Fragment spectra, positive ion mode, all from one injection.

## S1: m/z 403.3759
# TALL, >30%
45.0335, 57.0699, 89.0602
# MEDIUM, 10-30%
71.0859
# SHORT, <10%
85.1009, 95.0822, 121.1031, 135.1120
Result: C24H51O4+; most likely C24H50O4 as [M+H]+. No structure assigned. Likely class: Organooxygen compounds. Estimated probability 0.81. It comes off at 16.3 min.
Chance of each structure for C24H50O4 [M+H]+: 0.48 2-[2-(2-octadecoxyethoxy)ethoxy]ethanol, CCCCCCCCCCCCCCCCCCOCCOCCOCCO | 0.52 not listed
Assigned peaks: m/z 45.0335 C2H5O+ | m/z 57.0699 C4H9+ | m/z 71.0859 C5H11+

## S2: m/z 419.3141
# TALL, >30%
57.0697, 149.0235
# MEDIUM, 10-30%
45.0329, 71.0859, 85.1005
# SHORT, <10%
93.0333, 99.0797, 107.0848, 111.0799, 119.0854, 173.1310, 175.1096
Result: Formula only (level 4): ion C26H43O4+; adduct uncertain. It comes off at 16.3 min.
Assigned peaks: m/z 45.0329 C2H5O+ | m/z 57.0697 C4H9+ | m/z 71.0859 C5H11+ | m/z 85.1005 C6H13+ | m/z 93.0333 C6H5O+ | m/z 111.0799 C7H11O+ | m/z 119.0854 C9H11+ | m/z 149.0235 C8H5O3+

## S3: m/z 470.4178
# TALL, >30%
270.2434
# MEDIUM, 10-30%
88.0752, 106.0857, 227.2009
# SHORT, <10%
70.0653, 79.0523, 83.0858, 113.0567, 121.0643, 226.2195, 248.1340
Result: C28H56NO4+; most likely C28H55NO4 as [M+H]+. No structure assigned. Likely class: Fatty Acyls. Estimated probability 0.95. It comes off at 16.3 min.
Chance of each structure for C28H55NO4 [M+H]+: 0.43 2-[dodecanoyl(2-hydroxyethyl)amino]ethyl dodecanoate, CCCCCCCCCCCC(=O)OCCN(CCO)C(=O)CCCCCCCCCCC | 0.08 2-(2-dodecanoyloxyethylamino)ethyl dodecanoate, CCCCCCCCCCCC(=O)OCCNCCOC(=O)CCCCCCCCCCC | 0.49 not listed
Assigned peaks: m/z 88.0752 C4H10NO+ | m/z 106.0857 C4H12NO2+ | m/z 227.2009 C14H27O2+ | m/z 270.2434 C16H32NO2+

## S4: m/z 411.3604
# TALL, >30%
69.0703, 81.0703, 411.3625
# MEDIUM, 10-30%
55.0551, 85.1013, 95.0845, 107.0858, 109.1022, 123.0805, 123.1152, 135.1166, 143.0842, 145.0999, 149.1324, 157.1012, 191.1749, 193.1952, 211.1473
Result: Composition C29H47O+; not identified further. Likely class: Steroids and steroid derivatives. Estimated probability 0.94. It comes off at 16.4 min.
Chance of each structure for C29H46O [M+H]+: 0.13 CCC(C=CC(C)C1CCC2C3CC(=O)C4CC=CCC4(C)C3CCC12C)C(C)C | 0.08 CCC(C=CC(C)C1CCC2C3CC(=O)C45CC4CCC5(C)C3CCC12C)C(C)C | 0.06 CCC(C=CC(C)C1CCC2C3CC(=O)C4=CCCCC4(C)C3CCC12C)C(C)C | 0.04 CCC(C=CC(C)C1CCC2C3CC=C4CC(=O)CCC4(C)C3CCC12C)C(C)C | 0.03 CC1=CC2CCC3(C)C4CCC5(C)C(C(C)CCCC(C)C)CCC5C4CC23C1=O | 0.66 not listed
Assigned peaks: m/z 55.0551 C4H7+ | m/z 69.0703 C5H9+ | m/z 81.0703 C6H9+ | m/z 85.1013 C6H13+ | m/z 107.0858 C8H11+ | m/z 109.1022 C8H13+ | m/z 123.0805 C8H11O+ | m/z 135.1166 C10H15+ | m/z 149.1324 C11H17+ | m/z 157.1012 C12H13+ | m/z 193.1952 C14H25+ | m/z 211.1473 C16H19+ | m/z 411.3625 C29H47O+ precursor

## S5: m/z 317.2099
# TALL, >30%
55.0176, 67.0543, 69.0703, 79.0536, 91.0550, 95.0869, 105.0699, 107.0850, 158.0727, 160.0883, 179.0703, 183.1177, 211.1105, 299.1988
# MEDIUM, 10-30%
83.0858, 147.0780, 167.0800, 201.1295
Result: Composition C20H29O3+; not identified further. Estimated probability 0.99. It comes off at 16.4 min.
Assigned peaks: m/z 55.0176 C3H3O+ | m/z 67.0543 C5H7+ | m/z 69.0703 C5H9+ | m/z 79.0536 C6H7+ | m/z 83.0858 C6H11+ | m/z 91.0550 C7H7+ | m/z 105.0699 C8H9+ | m/z 107.0850 C8H11+ | m/z 158.0727 C11H10O+• | m/z 160.0883 C11H12O+• | m/z 179.0703 C10H11O3+ | m/z 183.1177 C14H15+

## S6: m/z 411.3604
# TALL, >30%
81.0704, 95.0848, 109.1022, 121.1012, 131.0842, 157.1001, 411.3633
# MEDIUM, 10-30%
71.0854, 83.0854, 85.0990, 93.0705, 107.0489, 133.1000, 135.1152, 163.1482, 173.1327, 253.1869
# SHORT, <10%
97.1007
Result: Composition C29H47O+; not identified further. Likely class: Steroids and steroid derivatives. Estimated probability 0.92. It comes off at 16.4 min.
Assigned peaks: m/z 71.0854 C5H11+ | m/z 81.0704 C6H9+ | m/z 83.0854 C6H11+ | m/z 93.0705 C7H9+ | m/z 95.0848 C7H11+ | m/z 97.1007 C7H13+ | m/z 107.0489 C7H7O+ | m/z 109.1022 C8H13+ | m/z 121.1012 C9H13+ | m/z 163.1482 C12H19+ | m/z 173.1327 C13H17+ | m/z 411.3633 C29H47O+ precursor

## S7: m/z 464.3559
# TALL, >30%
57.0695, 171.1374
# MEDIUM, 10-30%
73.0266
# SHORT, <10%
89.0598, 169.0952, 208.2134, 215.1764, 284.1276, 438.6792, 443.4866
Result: Best structure, with high confidence: Tetraethylene glycol di(2-ethylhexanoate), CCCCC(CC)C(=O)OCCOCCOCCOCCOC(=O)C(CC)CCCC (C24H46O7, [M+NH4]+). Likely class: Fatty Acyls. Estimated probability 0.90. It comes off at 16.5 min.
Chance of each structure for C24H46O7 [M+NH4]+: 0.90 Tetraethylene glycol di(2-ethylhexanoate), CCCCC(CC)C(=O)OCCOCCOCCOCCOC(=O)C(CC)CCCC | 0.10 not listed
Assigned peaks: m/z 57.0695 C4H9+ (*CCCC) | m/z 171.1374 C10H19O2+ (*CCOC(=O)C(CC)CCCC)

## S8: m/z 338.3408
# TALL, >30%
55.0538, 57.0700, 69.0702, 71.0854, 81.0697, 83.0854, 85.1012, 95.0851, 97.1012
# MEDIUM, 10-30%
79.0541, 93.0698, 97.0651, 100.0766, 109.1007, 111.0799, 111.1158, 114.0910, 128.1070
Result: Lipid FA 22:1 amide (C22H43NO, [M+H]+), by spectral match. Belongs to fatty acid amide. It comes off at 16.5 min.
Assigned peaks: m/z 55.0538 C4H7+ | m/z 57.0700 C4H9+ | m/z 69.0702 C5H9+ | m/z 71.0854 C5H11+ | m/z 81.0697 C6H9+ | m/z 83.0854 C6H11+ | m/z 85.1012 C6H13+ | m/z 93.0698 C7H9+ | m/z 95.0851 C7H11+ | m/z 97.0651 C6H9O+ | m/z 97.1012 C7H13+ | m/z 100.0766 C5H10NO+ | m/z 109.1007 C8H13+ | m/z 111.0799 C7H11O+ | m/z 114.0910 C6H12NO+ | m/z 128.1070 C7H14NO+

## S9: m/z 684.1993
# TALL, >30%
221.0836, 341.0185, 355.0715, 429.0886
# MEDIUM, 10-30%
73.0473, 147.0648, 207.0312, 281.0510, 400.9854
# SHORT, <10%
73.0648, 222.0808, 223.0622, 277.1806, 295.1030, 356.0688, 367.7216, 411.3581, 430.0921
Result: Not annotated. It comes off at 16.5 min.

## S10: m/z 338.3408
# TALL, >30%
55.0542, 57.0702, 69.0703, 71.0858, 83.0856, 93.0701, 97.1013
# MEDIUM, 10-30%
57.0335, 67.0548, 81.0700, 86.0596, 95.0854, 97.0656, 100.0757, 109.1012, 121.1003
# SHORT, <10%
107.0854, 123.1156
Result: Tentative: FA 22:1 amide (C22H43NO, [M+H]+). The chain is known only by its carbons and double bonds. Class: fatty acid amide. It comes off at 16.5 min.
Assigned peaks: m/z 55.0542 C4H7+ | m/z 57.0335 C3H5O+ | m/z 57.0702 C4H9+ | m/z 67.0548 C5H7+ | m/z 69.0703 C5H9+ | m/z 71.0858 C5H11+ | m/z 81.0700 C6H9+ | m/z 83.0856 C6H11+ | m/z 86.0596 C4H8NO+ | m/z 93.0701 C7H9+ | m/z 95.0854 C7H11+ | m/z 97.0656 C6H9O+ | m/z 97.1013 C7H13+ | m/z 100.0757 C5H10NO+ | m/z 107.0854 C8H11+ | m/z 109.1012 C8H13+ | m/z 121.1003 C9H13+

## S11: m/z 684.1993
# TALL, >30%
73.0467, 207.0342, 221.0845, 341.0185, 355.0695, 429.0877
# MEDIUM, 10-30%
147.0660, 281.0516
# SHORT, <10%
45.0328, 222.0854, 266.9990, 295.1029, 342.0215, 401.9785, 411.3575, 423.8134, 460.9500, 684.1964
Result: Not annotated. It comes off at 16.5 min.

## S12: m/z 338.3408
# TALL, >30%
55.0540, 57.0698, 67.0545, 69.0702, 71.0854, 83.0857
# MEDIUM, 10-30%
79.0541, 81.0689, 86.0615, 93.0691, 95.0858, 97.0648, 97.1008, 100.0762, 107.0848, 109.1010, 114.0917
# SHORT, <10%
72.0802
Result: C22H44NO+; most likely C22H43NO as [M+H]+. No structure assigned. Likely class: Fatty Acyls. Estimated probability 0.96. It comes off at 16.6 min.
Assigned peaks: m/z 55.0540 C4H7+ | m/z 57.0698 C4H9+ | m/z 67.0545 C5H7+ | m/z 69.0702 C5H9+ | m/z 71.0854 C5H11+ | m/z 72.0802 C4H10N+ | m/z 79.0541 C6H7+ | m/z 81.0689 C6H9+ | m/z 83.0857 C6H11+ | m/z 93.0691 C7H9+ | m/z 95.0858 C7H11+ | m/z 97.0648 C6H9O+ | m/z 97.1008 C7H13+ | m/z 100.0762 C5H10NO+ | m/z 107.0848 C8H11+ | m/z 109.1010 C8H13+ | m/z 114.0917 C6H12NO+

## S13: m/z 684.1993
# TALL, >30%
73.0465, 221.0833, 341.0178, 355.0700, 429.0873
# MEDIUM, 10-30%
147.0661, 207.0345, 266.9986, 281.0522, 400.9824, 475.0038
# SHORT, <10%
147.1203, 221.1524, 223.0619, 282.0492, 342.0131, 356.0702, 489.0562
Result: Not annotated. It comes off at 16.6 min.

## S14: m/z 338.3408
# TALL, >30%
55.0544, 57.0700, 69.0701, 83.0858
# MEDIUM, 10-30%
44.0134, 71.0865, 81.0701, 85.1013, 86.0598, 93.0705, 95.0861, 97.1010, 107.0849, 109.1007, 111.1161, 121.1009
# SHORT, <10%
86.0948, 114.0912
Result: C22H44NO+; most likely C22H43NO as [M+H]+. No structure assigned. Likely class: Fatty Acyls. Estimated probability 0.96. It comes off at 16.6 min.
Assigned peaks: m/z 44.0134 CH2NO+ | m/z 55.0544 C4H7+ | m/z 57.0700 C4H9+ | m/z 69.0701 C5H9+ | m/z 71.0865 C5H11+ | m/z 81.0701 C6H9+ | m/z 83.0858 C6H11+ | m/z 85.1013 C6H13+ | m/z 86.0598 C4H8NO+ | m/z 93.0705 C7H9+ | m/z 95.0861 C7H11+ | m/z 97.1010 C7H13+ | m/z 107.0849 C8H11+ | m/z 109.1007 C8H13+ | m/z 111.1161 C8H15+ | m/z 114.0912 C6H12NO+ | m/z 121.1009 C9H13+

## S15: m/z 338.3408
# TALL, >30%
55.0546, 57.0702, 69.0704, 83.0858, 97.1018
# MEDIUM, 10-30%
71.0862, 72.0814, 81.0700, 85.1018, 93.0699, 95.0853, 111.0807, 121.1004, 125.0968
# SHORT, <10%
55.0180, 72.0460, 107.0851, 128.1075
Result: C22H44NO+; most likely C22H43NO as [M+H]+. No structure assigned. Likely class: Fatty Acyls. Estimated probability 0.94. It comes off at 16.6 min.
Assigned peaks: m/z 55.0180 C3H3O+ | m/z 55.0546 C4H7+ | m/z 57.0702 C4H9+ | m/z 69.0704 C5H9+ | m/z 71.0862 C5H11+ | m/z 72.0814 C4H10N+ | m/z 81.0700 C6H9+ | m/z 83.0858 C6H11+ | m/z 85.1018 C6H13+ | m/z 93.0699 C7H9+ | m/z 95.0853 C7H11+ | m/z 97.1018 C7H13+ | m/z 107.0851 C8H11+ | m/z 111.0807 C7H11O+ | m/z 121.1004 C9H13+ | m/z 125.0968 C8H13O+ | m/z 128.1075 C7H14NO+

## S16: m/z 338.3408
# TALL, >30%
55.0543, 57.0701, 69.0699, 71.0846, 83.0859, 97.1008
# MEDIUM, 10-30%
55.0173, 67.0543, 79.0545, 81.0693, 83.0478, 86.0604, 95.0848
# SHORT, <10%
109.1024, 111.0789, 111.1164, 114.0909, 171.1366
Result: C22H44NO+; most likely C22H43NO as [M+H]+. No structure assigned. Likely class: Fatty Acyls. Estimated probability 0.94. It comes off at 16.6 min.
Assigned peaks: m/z 55.0173 C3H3O+ | m/z 55.0543 C4H7+ | m/z 57.0701 C4H9+ | m/z 67.0543 C5H7+ | m/z 69.0699 C5H9+ | m/z 71.0846 C5H11+ | m/z 79.0545 C6H7+ | m/z 81.0693 C6H9+ | m/z 83.0859 C6H11+ | m/z 86.0604 C4H8NO+ | m/z 95.0848 C7H11+ | m/z 97.1008 C7H13+ | m/z 111.1164 C8H15+ | m/z 114.0909 C6H12NO+

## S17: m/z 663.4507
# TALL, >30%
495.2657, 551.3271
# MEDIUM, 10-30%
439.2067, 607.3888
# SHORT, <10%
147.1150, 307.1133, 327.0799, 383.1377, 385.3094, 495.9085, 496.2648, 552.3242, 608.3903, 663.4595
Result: [M+H]+ of Tris(2,4-di-tert-butylphenyl)phosphate (C42H63O4P); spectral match. CC(C)(C)c1ccc(OP(=O)(Oc2ccc(C(C)(C)C)cc2C(C)(C)C)Oc2ccc(C(C)(C)C)cc2C(C)(C)C)c(C(C)(C)C)c1. Belongs to Organic phosphoric acids and derivatives. It comes off at 16.6 min.
Assigned peaks: m/z 495.2657 C30H40O4P+ | m/z 551.3271 C34H48O4P+ | m/z 607.3888 C38H56O4P+ (loss of C4H8) | m/z 663.4595 C42H64O4P+ precursor

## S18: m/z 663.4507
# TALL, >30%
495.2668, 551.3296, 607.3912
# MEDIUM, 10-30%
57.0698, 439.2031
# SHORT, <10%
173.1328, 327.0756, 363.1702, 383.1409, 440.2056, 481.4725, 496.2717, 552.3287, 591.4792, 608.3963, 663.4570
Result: [M+H]+, C42H63O4P, CC(C)(C)c1ccc(OP(=O)(Oc2ccc(C(C)(C)C)cc2C(C)(C)C)Oc2ccc(C(C)(C)C)cc2C(C)(C)C)c(C(C)(C)C)c1, Tris(2,4-di-tert-butylphenyl)phosphate [level 2]. (Organic phosphoric acids and derivatives). It comes off at 16.6 min.
Assigned peaks: m/z 383.1409 C22H24O4P+ | m/z 439.2031 C26H32O4P+ | m/z 495.2668 C30H40O4P+ | m/z 551.3296 C34H48O4P+ | m/z 607.3912 C38H56O4P+ (loss of C4H8) | m/z 663.4570 C42H64O4P+ precursor

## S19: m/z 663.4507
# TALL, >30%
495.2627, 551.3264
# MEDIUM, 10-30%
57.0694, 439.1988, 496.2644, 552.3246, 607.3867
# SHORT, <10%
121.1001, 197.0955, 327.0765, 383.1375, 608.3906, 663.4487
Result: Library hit: Tris(2,4-di-tert-butylphenyl)phosphate; C42H63O4P; [M+H]+; CC(C)(C)c1ccc(OP(=O)(Oc2ccc(C(C)(C)C)cc2C(C)(C)C)Oc2ccc(C(C)(C)C)cc2C(C)(C)C)c(C(C)(C)C)c1. Compound class: Organic acids and derivatives > Organic phosphoric acids and derivatives. It comes off at 16.6 min.
Assigned peaks: m/z 551.3264 C34H48O4P+ | m/z 663.4487 C42H64O4P+ precursor

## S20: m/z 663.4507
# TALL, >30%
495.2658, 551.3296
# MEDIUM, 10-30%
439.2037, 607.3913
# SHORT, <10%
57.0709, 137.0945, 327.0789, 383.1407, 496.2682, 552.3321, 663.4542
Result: Neutral formula C42H63O4P ([M+H]+); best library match Tris(2,4-di-tert-butylphenyl)phosphate, SMILES CC(C)(C)c1ccc(OP(=O)(Oc2ccc(C(C)(C)C)cc2C(C)(C)C)Oc2ccc(C(C)(C)C)cc2C(C)(C)C)c(C(C)(C)C)c1. Belongs to Organic acids and derivatives / Organic phosphoric acids and derivatives. It comes off at 16.7 min.
Assigned peaks: m/z 383.1407 C22H24O4P+ | m/z 439.2037 C26H32O4P+ | m/z 495.2658 C30H40O4P+ | m/z 551.3296 C34H48O4P+ | m/z 607.3913 C38H56O4P+ (loss of C4H8) | m/z 663.4542 C42H64O4P+ precursor

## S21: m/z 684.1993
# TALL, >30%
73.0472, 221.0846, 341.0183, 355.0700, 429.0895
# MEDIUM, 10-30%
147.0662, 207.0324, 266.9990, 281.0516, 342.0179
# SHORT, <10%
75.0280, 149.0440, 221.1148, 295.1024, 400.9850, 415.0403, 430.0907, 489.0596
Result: Unknown. It comes off at 16.7 min.

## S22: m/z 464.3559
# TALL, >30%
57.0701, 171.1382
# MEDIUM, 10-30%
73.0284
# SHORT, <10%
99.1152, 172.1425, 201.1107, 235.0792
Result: Best structure, with high confidence: Tetraethylene glycol di(2-ethylhexanoate), CCCCC(CC)C(=O)OCCOCCOCCOCCOC(=O)C(CC)CCCC (C24H46O7, [M+NH4]+). Likely class: Fatty Acyls. Estimated probability 0.91. It comes off at 16.7 min.
Chance of each structure for C24H46O7 [M+NH4]+: 0.91 Tetraethylene glycol di(2-ethylhexanoate), CCCCC(CC)C(=O)OCCOCCOCCOCCOC(=O)C(CC)CCCC | 0.09 not listed
Assigned peaks: m/z 57.0701 C4H9+ (*CCCC) | m/z 73.0284 C3H5O2+ | m/z 171.1382 C10H19O2+ (*CCOC(=O)C(CC)CCCC)

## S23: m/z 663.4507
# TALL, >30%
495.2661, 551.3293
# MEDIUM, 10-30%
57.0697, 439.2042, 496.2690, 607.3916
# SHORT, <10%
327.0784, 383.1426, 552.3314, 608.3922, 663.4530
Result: Tris(2,4-di-tert-butylphenyl)phosphate, C42H63O4P, [M+H]+, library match (level 2). SMILES CC(C)(C)c1ccc(OP(=O)(Oc2ccc(C(C)(C)C)cc2C(C)(C)C)Oc2ccc(C(C)(C)C)cc2C(C)(C)C)c(C(C)(C)C)c1. Class: Organic acids and derivatives > Organic phosphoric acids and derivatives. It comes off at 16.7 min.
Assigned peaks: m/z 383.1426 C22H24O4P+ | m/z 439.2042 C26H32O4P+ | m/z 495.2661 C30H40O4P+ | m/z 551.3293 C34H48O4P+ | m/z 607.3916 C38H56O4P+ (loss of C4H8) | m/z 663.4530 C42H64O4P+ precursor

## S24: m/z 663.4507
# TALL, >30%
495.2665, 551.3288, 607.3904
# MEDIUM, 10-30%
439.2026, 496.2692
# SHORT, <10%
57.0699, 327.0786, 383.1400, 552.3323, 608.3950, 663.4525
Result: Neutral formula C42H63O4P ([M+H]+); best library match Tris(2,4-di-tert-butylphenyl)phosphate, SMILES CC(C)(C)c1ccc(OP(=O)(Oc2ccc(C(C)(C)C)cc2C(C)(C)C)Oc2ccc(C(C)(C)C)cc2C(C)(C)C)c(C(C)(C)C)c1. Class: Organic acids and derivatives > Organic phosphoric acids and derivatives. It comes off at 16.7 min.
Assigned peaks: m/z 383.1400 C22H24O4P+ | m/z 439.2026 C26H32O4P+ | m/z 495.2665 C30H40O4P+ | m/z 551.3288 C34H48O4P+ | m/z 607.3904 C38H56O4P+ (loss of C4H8) | m/z 663.4525 C42H64O4P+ precursor

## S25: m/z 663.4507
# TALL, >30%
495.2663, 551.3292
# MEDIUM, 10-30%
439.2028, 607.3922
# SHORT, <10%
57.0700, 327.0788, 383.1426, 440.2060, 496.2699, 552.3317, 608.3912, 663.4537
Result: Tris(2,4-di-tert-butylphenyl)phosphate, C42H63O4P, [M+H]+, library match (level 2). SMILES CC(C)(C)c1cc(C(C)(C)C)ccc1OP(=O)(Oc1ccc(C(C)(C)C)cc1C(C)(C)C)Oc1ccc(C(C)(C)C)cc1C(C)(C)C. Class: Organic phosphoric acids and derivatives. It comes off at 16.7 min.
Assigned peaks: m/z 383.1426 C22H24O4P+ | m/z 439.2028 C26H32O4P+ | m/z 495.2663 C30H40O4P+ | m/z 551.3292 C34H48O4P+ | m/z 607.3922 C38H56O4P+ (loss of C4H8) | m/z 663.4537 C42H64O4P+ precursor

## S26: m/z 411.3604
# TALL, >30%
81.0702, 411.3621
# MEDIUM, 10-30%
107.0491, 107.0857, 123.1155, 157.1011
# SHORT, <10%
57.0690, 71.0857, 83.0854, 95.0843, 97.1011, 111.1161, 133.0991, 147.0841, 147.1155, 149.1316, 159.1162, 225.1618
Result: Composition C29H47O+; not identified further. Likely class: Steroids and steroid derivatives. Estimated probability 1.00. It comes off at 16.7 min.
Chance of each structure for C29H46O [M+H]+: 0.32 Stigmasta-3,5-dien-7-one, CCC(CCC(C)C1CCC2C3C(=O)C=C4C=CCCC4(C)C3CCC12C)C(C)C | 0.15 CCC(CCC(C)C1CCC2C3=CC=C4CC(O)C=CC4(C)C3CCC21C)C(C)C | 0.53 not listed
Assigned peaks: m/z 57.0690 C4H9+ | m/z 71.0857 C5H11+ | m/z 81.0702 C6H9+ | m/z 83.0854 C6H11+ | m/z 97.1011 C7H13+ | m/z 107.0491 C7H7O+ | m/z 107.0857 C8H11+ | m/z 111.1161 C8H15+ | m/z 149.1316 C11H17+ | m/z 157.1011 C12H13+ | m/z 159.1162 C12H15+ | m/z 411.3621 C29H47O+ precursor

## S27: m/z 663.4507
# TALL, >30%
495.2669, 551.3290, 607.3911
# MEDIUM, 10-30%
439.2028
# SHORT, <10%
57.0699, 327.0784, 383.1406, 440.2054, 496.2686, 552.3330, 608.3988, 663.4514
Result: [M+H]+, C42H63O4P, CC(C)(C)c1ccc(OP(=O)(Oc2ccc(C(C)(C)C)cc2C(C)(C)C)Oc2ccc(C(C)(C)C)cc2C(C)(C)C)c(C(C)(C)C)c1, Tris(2,4-di-tert-butylphenyl)phosphate [level 2] Stereochemistry is not determined. Compound class: Organic acids and derivatives / Organic phosphoric acids and derivatives. It comes off at 16.7 min.
Assigned peaks: m/z 383.1406 C22H24O4P+ | m/z 439.2028 C26H32O4P+ | m/z 495.2669 C30H40O4P+ | m/z 551.3290 C34H48O4P+ | m/z 607.3911 C38H56O4P+ (loss of C4H8) | m/z 663.4514 C42H64O4P+ precursor

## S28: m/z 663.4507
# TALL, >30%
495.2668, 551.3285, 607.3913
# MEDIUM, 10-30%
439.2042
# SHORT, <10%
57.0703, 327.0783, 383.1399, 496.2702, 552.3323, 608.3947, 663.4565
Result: Neutral formula C42H63O4P ([M+H]+); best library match Tris(2,4-di-tert-butylphenyl)phosphate, SMILES CC(C)(C)c1ccc(OP(=O)(Oc2ccc(C(C)(C)C)cc2C(C)(C)C)Oc2ccc(C(C)(C)C)cc2C(C)(C)C)c(C(C)(C)C)c1. Compound class: Organic phosphoric acids and derivatives. It comes off at 16.8 min.
Assigned peaks: m/z 383.1399 C22H24O4P+ | m/z 439.2042 C26H32O4P+ | m/z 495.2668 C30H40O4P+ | m/z 551.3285 C34H48O4P+ | m/z 607.3913 C38H56O4P+ (loss of C4H8) | m/z 663.4565 C42H64O4P+ precursor

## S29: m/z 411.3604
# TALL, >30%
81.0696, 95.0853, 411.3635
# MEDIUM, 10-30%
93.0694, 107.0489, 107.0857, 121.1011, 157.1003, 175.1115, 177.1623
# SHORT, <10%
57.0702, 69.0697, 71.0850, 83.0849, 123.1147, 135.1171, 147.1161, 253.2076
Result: Composition C29H47O+; not identified further. Likely class: Steroids and steroid derivatives. Estimated probability 1.00. It comes off at 16.8 min.
Assigned peaks: m/z 57.0702 C4H9+ | m/z 69.0697 C5H9+ | m/z 71.0850 C5H11+ | m/z 81.0696 C6H9+ | m/z 83.0849 C6H11+ | m/z 93.0694 C7H9+ | m/z 95.0853 C7H11+ | m/z 107.0489 C7H7O+ | m/z 107.0857 C8H11+ | m/z 121.1011 C9H13+ | m/z 135.1171 C10H15+ | m/z 147.1161 C11H15+ | m/z 175.1115 C12H15O+ | m/z 411.3635 C29H47O+ precursor

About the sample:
Source: Sandwithia guyanensis
Instrument: 6520 Quadrupole Time-of-Flight LC/MS
Preparation in this study: Bark extract fractionated chromatographically; fractions analysed by LC-MS/MS in positive mode on an Agilent 6520 QTOF.
Material: bark
Fraction: F9
Dataset: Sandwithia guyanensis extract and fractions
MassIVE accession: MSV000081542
